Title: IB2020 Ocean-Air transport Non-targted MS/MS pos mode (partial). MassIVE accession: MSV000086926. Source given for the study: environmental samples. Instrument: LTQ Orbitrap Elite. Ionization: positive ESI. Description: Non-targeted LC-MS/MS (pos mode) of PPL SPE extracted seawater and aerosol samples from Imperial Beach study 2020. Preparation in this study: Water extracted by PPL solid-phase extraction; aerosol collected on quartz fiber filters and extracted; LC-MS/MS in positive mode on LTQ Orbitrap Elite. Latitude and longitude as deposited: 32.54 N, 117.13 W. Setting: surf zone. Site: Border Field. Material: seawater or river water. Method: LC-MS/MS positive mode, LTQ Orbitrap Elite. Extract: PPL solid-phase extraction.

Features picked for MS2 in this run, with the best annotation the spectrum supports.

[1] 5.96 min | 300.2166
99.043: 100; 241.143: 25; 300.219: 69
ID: Ion formula C16H30NO4+; adduct and structure open. Confidence 1.00.
Peak formulas, by exact mass: 300.219 = C16H30NO4+ (precursor) | 241.143 = C13H21O4+ | 99.043 = C5H7O2+
Possible structures for C16H30NO4 [M]+ (probability): [4-carboxy-3-[(E)-oct-2-enoyl]oxybutyl]-trimethylazanium, CCCCCC=CC(=O)OC(CC[N+](C)(C)C)CC(=O)O, p=0.24 | something else, p=0.76

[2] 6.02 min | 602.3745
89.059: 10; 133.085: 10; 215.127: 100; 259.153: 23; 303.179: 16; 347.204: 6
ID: Likely formula C27H52O13 ([M+NH4]+, ion C27H56NO13+). Confidence 0.97.
Peak formulas, by exact mass: 303.179 = C15H27O6+ | 259.153 = C13H23O5+ | 215.127 = C11H19O4+ | 133.085 = C6H13O3+ | 89.059 = C4H9O2+
Possible structures for C27H52O13 [M+NH4]+ (probability): O=C(O)CCCCCCCC(=O)OCCOCCOCCOCCOCCOCCOCCOCCOCCO (in silico), p=0.15 | O=C(CCCCCCCC(=O)OCCOCCOCCOCCOCCO)OCCOCCOCCOCCO (in silico), p=0.07 | something else, p=0.78

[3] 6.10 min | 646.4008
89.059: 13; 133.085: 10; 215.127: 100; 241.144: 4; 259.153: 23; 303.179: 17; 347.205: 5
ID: Likely formula C29H56O14 ([M+NH4]+, ion C29H60NO14+). Confidence 0.97.
Peak formulas, by exact mass: 347.205 = C17H31O7+ | 303.179 = C15H27O6+ | 259.153 = C13H23O5+ | 215.127 = C11H19O4+ | 133.085 = C6H13O3+ | 89.059 = C4H9O2+
Possible structures for C29H56O14 [M+NH4]+ (probability): O=C(O)CCCCCCCC(=O)OCCOCCOCCOCCOCCOCCOCCOCCOCCOCCO (in silico), p=0.16 | something else, p=0.84

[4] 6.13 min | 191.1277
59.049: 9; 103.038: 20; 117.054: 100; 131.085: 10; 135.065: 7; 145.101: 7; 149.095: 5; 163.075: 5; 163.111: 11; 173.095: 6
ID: Likely formula C9H18O4 ([M+H]+, ion C9H19O4+). Confidence 0.94.
Peak formulas, by exact mass: 135.065 = C5H11O4+ | 117.054 = C5H9O3+ | 103.038 = C4H7O3+ | 59.049 = C3H7O+

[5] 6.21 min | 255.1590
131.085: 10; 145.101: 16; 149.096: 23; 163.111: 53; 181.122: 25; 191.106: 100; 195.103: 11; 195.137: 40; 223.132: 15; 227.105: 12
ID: Ion formula C14H23O4+; adduct and structure open. Confidence 1.00.
Peak formulas, by exact mass: 223.132 = C13H19O3+ | 195.137 = C12H19O2+ | 191.106 = C12H15O2+ | 181.122 = C11H17O2+ | 163.111 = C11H15O+ | 149.096 = C10H13O+ | 145.101 = C11H13+ | 131.085 = C10H11+

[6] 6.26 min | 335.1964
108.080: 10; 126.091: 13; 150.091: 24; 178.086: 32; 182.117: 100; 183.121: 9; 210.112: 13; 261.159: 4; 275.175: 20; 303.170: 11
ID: Likely formula C18H26N2O4 ([M+H]+, ion C18H27N2O4+). Confidence 0.85.
Peak formulas, by exact mass: 303.170 = C17H23N2O3+ | 275.175 = C16H23N2O2+ | 261.159 = C15H21N2O2+ | 210.112 = C11H16NO3+ | 182.117 = C10H16NO2+ | 178.086 = C10H12NO2+ | 150.091 = C9H12NO+ | 126.091 = C7H12NO+ | 108.080 = C7H10N+

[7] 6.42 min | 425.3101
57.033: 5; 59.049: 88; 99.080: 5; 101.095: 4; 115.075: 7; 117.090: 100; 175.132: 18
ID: [M+H]+ of PPG (7) (C21H44O8); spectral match. CC(O)COC(C)COC(C)COC(C)COC(C)COC(C)COC(C)CO Stereochemistry is not determined.
Peak formulas, by exact mass: 175.132 = C9H19O3+ | 117.090 = C6H13O2+ | 115.075 = C6H11O2+ | 99.080 = C6H11O+ | 59.049 = C3H7O+ | 57.033 = C3H5O+

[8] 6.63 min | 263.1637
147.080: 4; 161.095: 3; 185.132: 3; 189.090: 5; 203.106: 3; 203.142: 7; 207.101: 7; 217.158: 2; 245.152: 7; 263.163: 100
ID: Ion formula C16H23O3+; adduct and structure open. Confidence 1.00.
Peak formulas, by exact mass: 263.163 = C16H23O3+ (precursor) | 245.152 = C16H21O2+ | 217.158 = C15H21O+ | 207.101 = C12H15O3+ | 203.142 = C14H19O+ | 203.106 = C13H15O2+ | 189.090 = C12H13O2+ | 185.132 = C14H17+ | 161.095 = C11H13O+ | 147.080 = C10H11O+

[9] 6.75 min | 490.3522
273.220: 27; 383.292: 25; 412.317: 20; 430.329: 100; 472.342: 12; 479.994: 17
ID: Ion formula C29H48NO5+; adduct and structure open. Confidence 0.99.
Peak formulas, by exact mass: 472.342 = C29H46NO4+ | 430.329 = C27H44NO3+ | 383.292 = C26H39O2+ | 273.220 = C19H29O+

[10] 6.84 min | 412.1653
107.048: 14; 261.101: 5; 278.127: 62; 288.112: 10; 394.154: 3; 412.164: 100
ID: Level 2: Coelenteramide | C25H21N3O3 | [M+H]+ | n1c(-c2ccc(O)cc2)cnc(NC(=O)Cc2ccc(O)cc2)c1Cc1ccccc1 Stereochemistry is not determined.
Peak formulas, by exact mass: 412.164 = C25H22N3O3+ (precursor) | 394.154 = C25H20N3O2+ | 288.112 = C18H14N3O+ | 278.127 = C17H16N3O+ from *Nc1ncc(-c2ccc(O)cc2)nc1Cc1ccccc1 | 261.101 = C17H13N2O+ from *c1ncc(-c2ccc(O)cc2)nc1Cc1ccccc1 | 107.048 = C7H7O+ hydroxybenzyl

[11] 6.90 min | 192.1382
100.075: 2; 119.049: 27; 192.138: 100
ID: Ion formula C12H18NO+; adduct and structure open. Likely class: Benzene and substituted derivatives. Confidence 1.00.
Peak formulas, by exact mass: 192.138 = C12H18NO+ (precursor) | 119.049 = C8H7O+ | 100.075 = C5H10NO+

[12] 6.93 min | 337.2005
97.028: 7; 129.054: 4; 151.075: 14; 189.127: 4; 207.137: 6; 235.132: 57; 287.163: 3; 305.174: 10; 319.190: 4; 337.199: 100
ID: Ion formula C19H29O5+; adduct and structure open. Confidence 1.00.
Peak formulas, by exact mass: 337.199 = C19H29O5+ (precursor) | 319.190 = C19H27O4+ | 305.174 = C18H25O4+ | 287.163 = C18H23O3+ | 235.132 = C14H19O3+ | 207.137 = C13H19O2+ | 189.127 = C13H17O+ | 151.075 = C9H11O2+ | 129.054 = C6H9O3+ | 97.028 = C5H5O2+

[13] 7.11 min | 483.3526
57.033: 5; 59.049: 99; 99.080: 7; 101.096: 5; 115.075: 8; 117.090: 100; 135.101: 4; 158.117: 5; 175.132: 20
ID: Level 2: PPG (8) | C24H50O9 | [M+H]+ | CC(O)COC(C)COC(C)COC(C)COC(C)COC(C)COC(C)COC(C)CO.
Peak formulas, by exact mass: 175.132 = C9H19O3+ | 117.090 = C6H13O2+ | 115.075 = C6H11O2+ | 101.096 = C6H13O+ | 99.080 = C6H11O+ | 59.049 = C3H7O+ | 57.033 = C3H5O+

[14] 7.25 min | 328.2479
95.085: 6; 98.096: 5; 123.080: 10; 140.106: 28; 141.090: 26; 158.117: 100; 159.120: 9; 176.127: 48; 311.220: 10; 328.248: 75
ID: [M+H]+ of C18H33NO4; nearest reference CC(C)CC1NC(=O)CCCCCCCC(C)OC(=O)CC1O, or a close isomer.
Peak formulas, by exact mass: 328.248 = C18H34NO4+ (precursor) | 176.127 = C8H18NO3+ | 158.117 = C8H16NO2+ | 140.106 = C8H14NO+ | 123.080 = C8H11O+

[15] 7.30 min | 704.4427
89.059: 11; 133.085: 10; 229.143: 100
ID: Likely formula C32H62O15 ([M+NH4]+, ion C32H66NO15+). Confidence 0.98.
Peak formulas, by exact mass: 229.143 = C12H21O4+ | 133.085 = C6H13O3+ | 89.059 = C4H9O2+
Possible structures for C32H62O15 [M+NH4]+ (probability): COC(=O)CCCCCCCC(=O)OCCOCCOCCOCCOCCOCCOCCOCCOCCOCCOCCO (in silico), p=0.16 | something else, p=0.84

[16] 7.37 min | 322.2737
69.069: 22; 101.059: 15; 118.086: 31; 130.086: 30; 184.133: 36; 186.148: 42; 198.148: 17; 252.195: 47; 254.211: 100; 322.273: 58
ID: Likely formula C20H35NO2 ([M+H]+, ion C20H36NO2+). Confidence 0.88.
Peak formulas, by exact mass: 322.273 = C20H36NO2+ (precursor) | 254.211 = C15H28NO2+ | 252.195 = C15H26NO2+ | 198.148 = C11H20NO2+ | 186.148 = C10H20NO2+ | 184.133 = C10H18NO2+ | 130.086 = C6H12NO2+ | 118.086 = C5H12NO2+ | 101.059 = C5H9O2+ | 69.069 = C5H9+

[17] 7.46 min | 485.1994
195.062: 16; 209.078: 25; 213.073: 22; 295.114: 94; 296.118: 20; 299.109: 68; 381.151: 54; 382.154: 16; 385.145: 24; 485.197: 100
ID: Likely formula C21H34O11 ([M+Na]+, ion C21H34NaO11+). Confidence 0.98.
Peak formulas, by exact mass: 485.197 = C21H34NaO11+ (precursor) | 385.145 = C16H26NaO9+ | 381.151 = C17H26NaO8+ | 299.109 = C12H20NaO7+ | 295.114 = C13H20NaO6+ | 213.073 = C8H14NaO5+ | 209.078 = C9H14NaO4+ | 195.062 = C8H12NaO4+
Possible structures for C21H34O11 [M+Na]+ (probability): COC(=O)CC(C)OC(=O)CC(C)OC(=O)CC(C)OC(=O)CC(C)OC(=O)CC(C)O (in silico), p=0.23 | something else, p=0.77

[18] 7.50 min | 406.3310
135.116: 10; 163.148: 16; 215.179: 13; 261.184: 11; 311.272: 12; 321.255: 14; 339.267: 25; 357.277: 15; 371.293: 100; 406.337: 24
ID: Ion formula C25H44NO3+; adduct and structure open. Confidence 1.00.
Peak formulas, by exact mass: 371.293 = C25H39O2+ | 357.277 = C24H37O2+ | 339.267 = C24H35O+ | 321.255 = C24H33+ | 311.272 = C23H35+ | 261.184 = C17H25O2+ | 215.179 = C16H23+ | 163.148 = C12H19+ | 135.116 = C10H15+

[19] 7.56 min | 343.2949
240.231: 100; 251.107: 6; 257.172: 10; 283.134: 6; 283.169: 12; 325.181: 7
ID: Ion formula C19H39N2O3+; adduct and structure open. Confidence 1.00.
Peak formulas, by exact mass: 240.231 = C15H30NO+

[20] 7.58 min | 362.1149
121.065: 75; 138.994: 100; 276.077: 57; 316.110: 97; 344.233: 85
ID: C19H20ClNO4, seen as [M+H]+; assigned to bezafibrate, CC(C)(Oc1ccc(CCNC(=O)c2ccc(Cl)cc2)cc1)C(=O)O. Confidence 0.94.
Peak formulas, by exact mass: 276.077 = C15H15ClNO2+ from *Oc1ccc(CCNC(=O)c2ccc(Cl)cc2)cc1 | 138.994 = C7H4ClO+ from *C(=O)c1ccc(Cl)cc1 | 121.065 = C8H9O+
Possible structures for C19H20ClNO4 [M+H]+ (probability): bezafibrate, CC(C)(Oc1ccc(CCNC(=O)c2ccc(Cl)cc2)cc1)C(=O)O, p=0.94 | something else, p=0.06

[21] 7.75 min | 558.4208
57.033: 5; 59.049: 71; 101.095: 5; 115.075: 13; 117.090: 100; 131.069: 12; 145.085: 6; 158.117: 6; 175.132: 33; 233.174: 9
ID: C27H56O10, seen as [M+NH4]+; assigned to PPG (9), CC(O)COC(C)COC(C)COC(C)COC(C)COC(C)COC(C)COC(C)COC(C)CO. Likely class: Organooxygen compounds. Confidence 0.93.
Peak formulas, by exact mass: 233.174 = C12H25O4+ | 175.132 = C9H19O3+ | 158.117 = C8H16NO2+ | 145.085 = C7H13O3+ | 131.069 = C6H11O3+ | 117.090 = C6H13O2+ | 115.075 = C6H11O2+ | 101.095 = C6H13O+ | 59.049 = C3H7O+ | 57.033 = C3H5O+
Possible structures for C27H56O10 [M+NH4]+ (probability): PPG (9), CC(O)COC(C)COC(C)COC(C)COC(C)COC(C)COC(C)COC(C)COC(C)CO, p=0.93 | something else, p=0.07

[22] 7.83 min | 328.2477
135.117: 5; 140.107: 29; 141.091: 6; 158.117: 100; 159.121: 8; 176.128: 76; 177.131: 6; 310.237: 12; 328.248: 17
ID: C18H33NO4, [M+H]+, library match (level 2). SMILES CC(C)CC1NC(=O)CCCCCCCC(C)OC(=O)CC1O.
Peak formulas, by exact mass: 328.248 = C18H34NO4+ (precursor) | 310.237 = C18H32NO3+ | 176.128 = C8H18NO3+ | 158.117 = C8H16NO2+ | 140.107 = C8H14NO+ | 135.117 = C10H15+

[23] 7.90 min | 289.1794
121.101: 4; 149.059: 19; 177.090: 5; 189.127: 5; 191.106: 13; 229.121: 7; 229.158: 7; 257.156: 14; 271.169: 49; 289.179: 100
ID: Ion formula C18H25O3+; adduct and structure open. Confidence 1.00.
Peak formulas, by exact mass: 289.179 = C18H25O3+ (precursor) | 271.169 = C18H23O2+ | 229.158 = C16H21O+ | 229.121 = C15H17O2+ | 191.106 = C12H15O2+ | 189.127 = C13H17O+ | 177.090 = C11H13O2+ | 149.059 = C9H9O2+ | 121.101 = C9H13+

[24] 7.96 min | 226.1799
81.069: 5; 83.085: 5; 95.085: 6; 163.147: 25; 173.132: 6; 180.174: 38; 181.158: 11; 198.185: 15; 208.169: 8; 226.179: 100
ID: Ion formula C13H24NO2+; adduct and structure open. Confidence 1.00.
Peak formulas, by exact mass: 226.179 = C13H24NO2+ (precursor) | 208.169 = C13H22NO+ | 198.185 = C12H24NO+ | 181.158 = C12H21O+ | 180.174 = C12H22N+ | 173.132 = C13H17+ | 163.147 = C12H19+ | 95.085 = C7H11+ | 83.085 = C6H11+ | 81.069 = C6H9+

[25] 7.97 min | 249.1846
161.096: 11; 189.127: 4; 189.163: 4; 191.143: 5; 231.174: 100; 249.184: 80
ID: Likely formula C16H24O2 ([M+H]+, ion C16H25O2+). Confidence 0.98.
Peak formulas, by exact mass: 249.184 = C16H25O2+ (precursor) | 231.174 = C16H23O+ | 191.143 = C13H19O+ | 189.163 = C14H21+ | 189.127 = C13H17O+ | 161.096 = C11H13O+
Possible structures for C16H24O2 [M+H]+ (probability): CC1=C2CC3CC(CO)C(C)C2(CC1=O)C3(C)C, p=0.13 | CCCC1CCC2=C(CCC3(C)C2=CCC3O)O1, p=0.08 | CC1(C)CCCC2(C)C1=CC(=O)C1(C)OCCC21, p=0.04 | something else, p=0.75

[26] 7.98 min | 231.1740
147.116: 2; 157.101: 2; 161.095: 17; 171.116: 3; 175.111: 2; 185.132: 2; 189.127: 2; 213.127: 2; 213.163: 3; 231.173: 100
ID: Ion formula C16H23O+; adduct and structure open. Confidence 0.99.
Peak formulas, by exact mass: 231.173 = C16H23O+ (precursor) | 213.163 = C16H21+ | 189.127 = C13H17O+ | 185.132 = C14H17+ | 175.111 = C12H15O+ | 171.116 = C13H15+ | 161.095 = C11H13O+ | 157.101 = C12H13+ | 147.116 = C11H15+

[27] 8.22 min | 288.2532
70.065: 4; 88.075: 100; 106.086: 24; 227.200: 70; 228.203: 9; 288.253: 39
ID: Lauryl diethanolamide, CCCCCCCCCCCC(=O)N(CCO)CCO or a close isomer (C16H33NO3, [M+H]+). Likely class: Fatty Acyls. Confidence 0.96.
Peak formulas, by exact mass: 288.253 = C16H34NO3+ (precursor) | 227.200 = C14H27O2+ | 106.086 = C4H12NO2+ | 88.075 = C4H10NO+ | 70.065 = C4H8N+
Possible structures for C16H33NO3 [M+H]+ (probability): Lauryl diethanolamide, CCCCCCCCCCCC(=O)N(CCO)CCO, p=0.15 | something else, p=0.85

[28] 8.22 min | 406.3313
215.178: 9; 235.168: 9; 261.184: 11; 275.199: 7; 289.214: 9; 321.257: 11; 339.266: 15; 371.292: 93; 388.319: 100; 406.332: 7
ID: Likely formula C25H43NO3 ([M+H]+, ion C25H44NO3+). Confidence 0.89.
Peak formulas, by exact mass: 406.332 = C25H44NO3+ (precursor) | 388.319 = C25H42NO2+ | 371.292 = C25H39O2+ | 339.266 = C24H35O+ | 321.257 = C24H33+ | 289.214 = C19H29O2+ | 275.199 = C18H27O2+ | 261.184 = C17H25O2+ | 235.168 = C15H23O2+ | 215.178 = C16H23+
Possible structures for C25H43NO3 [M+H]+ (probability): COC(=O)CCC(C)C1CCC2C3CCC4CC(N)CCC4(C)C3CC(O)C12C (in silico), p=0.11 | COC(=O)CCC(C)C1CCC2C3C(O)CC4CC(N)CCC4(C)C3CCC12C, p=0.04 | COC(=O)CCC(C)C1CCC2C3CCC4CC(O)CCC4(C)C3CC(N)C12C, p=0.03 | something else, p=0.82

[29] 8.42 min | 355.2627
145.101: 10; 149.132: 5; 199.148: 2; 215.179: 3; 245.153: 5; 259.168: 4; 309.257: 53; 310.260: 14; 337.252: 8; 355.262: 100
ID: Ion formula C24H35O2+; adduct and structure open. Likely class: Steroids and steroid derivatives. Confidence 1.00.
Peak formulas, by exact mass: 355.262 = C24H35O2+ (precursor) | 337.252 = C24H33O+ | 309.257 = C23H33+ | 259.168 = C17H23O2+ | 245.153 = C16H21O2+ | 215.179 = C16H23+ | 199.148 = C15H19+ | 149.132 = C11H17+ | 145.101 = C11H13+

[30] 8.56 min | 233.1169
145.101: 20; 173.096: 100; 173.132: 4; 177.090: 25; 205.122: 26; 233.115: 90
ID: Ion formula C14H17O3+; adduct and structure open. Confidence 1.00.
Peak formulas, by exact mass: 233.115 = C14H17O3+ (precursor) | 205.122 = C13H17O2+ | 177.090 = C11H13O2+ | 173.096 = C12H13O+ | 145.101 = C11H13+

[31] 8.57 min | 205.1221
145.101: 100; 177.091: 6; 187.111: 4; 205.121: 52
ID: Ion formula C13H17O2+; adduct and structure open. Confidence 1.00.
Peak formulas, by exact mass: 205.121 = C13H17O2+ (precursor) | 187.111 = C13H15O+ | 177.091 = C11H13O2+ | 145.101 = C11H13+

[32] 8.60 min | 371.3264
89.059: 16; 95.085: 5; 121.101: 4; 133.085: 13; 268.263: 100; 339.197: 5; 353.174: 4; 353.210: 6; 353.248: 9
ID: Ion formula C21H43N2O3+; adduct and structure open. Confidence 0.99.
Peak formulas, by exact mass: 268.263 = C17H34NO+ | 121.101 = C9H13+ | 95.085 = C7H11+

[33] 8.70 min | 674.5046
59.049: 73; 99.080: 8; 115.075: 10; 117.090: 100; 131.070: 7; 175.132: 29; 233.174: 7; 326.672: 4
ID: C33H68O12, seen as [M+NH4]+; assigned to PPG (11), CC(O)COC(C)COC(C)COC(C)COC(C)COC(C)COC(C)COC(C)COC(C)COC(C)COC(C)CO. Confidence 0.90.
Peak formulas, by exact mass: 233.174 = C12H25O4+ | 175.132 = C9H19O3+ | 131.070 = C6H11O3+ | 117.090 = C6H13O2+ | 115.075 = C6H11O2+ | 99.080 = C6H11O+ | 59.049 = C3H7O+
Possible structures for C33H68O12 [M+NH4]+ (probability): PPG (11), CC(O)COC(C)COC(C)COC(C)COC(C)COC(C)COC(C)COC(C)COC(C)COC(C)COC(C)CO, p=0.90 | something else, p=0.10

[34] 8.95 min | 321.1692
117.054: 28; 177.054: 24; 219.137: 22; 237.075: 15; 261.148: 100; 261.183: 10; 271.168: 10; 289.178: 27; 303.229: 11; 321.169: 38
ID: Ion formula C18H25O5+; adduct and structure open. Confidence 0.96.
Peak formulas, by exact mass: 321.169 = C18H25O5+ (precursor) | 261.148 = C16H21O3+ | 237.075 = C12H13O5+ | 219.137 = C14H19O2+ | 177.054 = C10H9O3+ | 117.054 = C5H9O3+

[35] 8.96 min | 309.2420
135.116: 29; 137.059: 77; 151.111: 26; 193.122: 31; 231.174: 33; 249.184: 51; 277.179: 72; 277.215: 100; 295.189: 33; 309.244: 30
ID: Ion formula C19H33O3+; adduct and structure open. Confidence 1.00.
Peak formulas, by exact mass: 309.244 = C19H33O3+ (precursor) | 277.215 = C18H29O2+ | 249.184 = C16H25O2+ | 231.174 = C16H23O+ | 193.122 = C12H17O2+ | 151.111 = C10H15O+ | 137.059 = C8H9O2+ | 135.116 = C10H15+

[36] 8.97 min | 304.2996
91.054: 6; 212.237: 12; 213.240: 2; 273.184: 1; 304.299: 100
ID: Benzododecinium, CCCCCCCCCCCC[N+](C)(C)Cc1ccccc1 or a close isomer (C21H38N, [M]+). Confidence 0.97.
Peak formulas, by exact mass: 304.299 = C21H38N+ (precursor) | 212.237 = C14H30N+ | 91.054 = C7H7+
Possible structures for C21H38N [M]+ (probability): Benzododecinium, CCCCCCCCCCCC[N+](C)(C)Cc1ccccc1, p=0.97 | something else, p=0.03

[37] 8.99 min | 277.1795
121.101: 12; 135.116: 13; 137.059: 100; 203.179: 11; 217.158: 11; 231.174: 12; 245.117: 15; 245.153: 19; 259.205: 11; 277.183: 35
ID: Ion formula C17H25O3+; adduct and structure open. Confidence 1.00.
Peak formulas, by exact mass: 245.153 = C16H21O2+ | 231.174 = C16H23O+ | 217.158 = C15H21O+ | 203.179 = C15H23+ | 137.059 = C8H9O2+ | 135.116 = C10H15+ | 121.101 = C9H13+

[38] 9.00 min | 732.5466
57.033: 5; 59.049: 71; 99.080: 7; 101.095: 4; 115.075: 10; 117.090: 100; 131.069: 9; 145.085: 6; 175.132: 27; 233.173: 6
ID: C36H74O13, seen as [M+NH4]+; assigned to PPG (12), CC(O)COC(C)COC(C)COC(C)COC(C)COC(C)COC(C)COC(C)COC(C)COC(C)COC(C)COC(C)CO. Confidence 0.93.
Peak formulas, by exact mass: 233.173 = C12H25O4+ | 175.132 = C9H19O3+ | 145.085 = C7H13O3+ | 131.069 = C6H11O3+ | 117.090 = C6H13O2+ | 115.075 = C6H11O2+ | 101.095 = C6H13O+ | 99.080 = C6H11O+ | 59.049 = C3H7O+ | 57.033 = C3H5O+
Possible structures for C36H74O13 [M+NH4]+ (probability): PPG (12), CC(O)COC(C)COC(C)COC(C)COC(C)COC(C)COC(C)COC(C)COC(C)COC(C)COC(C)COC(C)CO, p=0.93 | something else, p=0.07
